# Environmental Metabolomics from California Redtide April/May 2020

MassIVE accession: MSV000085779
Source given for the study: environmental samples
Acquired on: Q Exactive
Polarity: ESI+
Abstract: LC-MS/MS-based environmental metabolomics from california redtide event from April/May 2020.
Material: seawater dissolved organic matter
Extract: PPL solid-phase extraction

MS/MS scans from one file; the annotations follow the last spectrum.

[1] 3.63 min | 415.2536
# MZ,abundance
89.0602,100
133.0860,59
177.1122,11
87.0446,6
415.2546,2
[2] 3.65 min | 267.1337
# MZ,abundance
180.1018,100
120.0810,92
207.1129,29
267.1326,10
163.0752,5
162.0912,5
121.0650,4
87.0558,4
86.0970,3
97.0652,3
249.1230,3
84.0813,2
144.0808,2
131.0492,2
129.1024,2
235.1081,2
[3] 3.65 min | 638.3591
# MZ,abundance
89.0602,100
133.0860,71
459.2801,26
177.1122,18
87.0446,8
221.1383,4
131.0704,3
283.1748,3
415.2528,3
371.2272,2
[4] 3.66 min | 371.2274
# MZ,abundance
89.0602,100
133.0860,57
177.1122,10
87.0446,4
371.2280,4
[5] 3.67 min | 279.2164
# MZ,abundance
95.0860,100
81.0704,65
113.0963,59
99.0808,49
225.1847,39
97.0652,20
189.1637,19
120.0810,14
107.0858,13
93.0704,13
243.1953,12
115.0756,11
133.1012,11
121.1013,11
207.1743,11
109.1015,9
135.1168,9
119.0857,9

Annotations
1 (415.2536): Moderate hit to Nonaethylene glycol, OCCOCCOCCOCCOCCOCCOCCOCCOCCO; C18H38O10 as [M+H]+. The formula is firmer than the structure.
Assigned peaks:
87.0446 = C4H7O2+
89.0602 = C4H9O2+
177.1122 = C8H17O4+
415.2546 = C18H39O10+ (precursor)
2 (267.1337): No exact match. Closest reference: 3-hydroxypentanoyl phenylalanine, CCC(O)CC(=O)NC(Cc1ccccc1)C(=O)O ([M+H]+ 266.1387), shifted by +0.9952 (+N -CH). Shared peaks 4, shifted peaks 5. That gives C13H18N2O4 ([M+H]+). The formula is firmer than the structure.
Assigned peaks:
120.0810 = C8H10N+
121.0650 = C8H9O+
131.0492 = C9H7O+
163.0752 = C10H11O2+
180.1018 = C10H14NO2+ (loss of C3H5NO2)
207.1129 = C11H15N2O2+ (loss of C2H4O2)
235.1081 = C12H15N2O3+ (loss of CH4O)
267.1326 = C13H19N2O4+ (precursor)
3 (638.3591): Ion C26H56NO16+, likely [M+NH4]+ of C26H52O16; structure open. Confidence 0.97.
Candidates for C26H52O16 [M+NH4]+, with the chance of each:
OCCOCCOCCOCCOCCOCCOCCOCCOCCOCCOC1OC(CO)C(O)C(O)C1O (in silico) (0.18)
OCCOCCOCCOCCOCCOCCOCCOCCOCCOCCOCC1OC(O)C(O)C(O)C1O (0.04)
other (0.78)
Assigned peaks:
87.0446 = C4H7O2+
89.0602 = C4H9O2+
177.1122 = C8H17O4+
459.2801 = C20H43O11+
4 (371.2274): Composition C16H35O9+; not identified further. May be an in-source fragment. Confidence 0.99.
Assigned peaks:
87.0446 = C4H7O2+
89.0602 = C4H9O2+
177.1122 = C8H17O4+
371.2280 = C16H35O9+ (precursor)
5 (279.2164): Ion C14H31O5+; neutral C14H30O5, RDBE 0; structure open.
Assigned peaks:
81.0704 = C6H9+
93.0704 = C7H9+
95.0860 = C7H11+
97.0652 = C6H9O+
99.0808 = C6H11O+
107.0858 = C8H11+
109.1015 = C8H13+
113.0963 = C7H13O+
115.0756 = C6H11O2+
119.0857 = C9H11+
135.1168 = C10H15+
189.1637 = C14H21+ (loss of H10O5)
207.1743 = C14H23O+ (loss of H8O4)
225.1847 = C14H25O2+ (loss of 3 H2O)
243.1953 = C14H27O3+ (loss of 2 H2O)
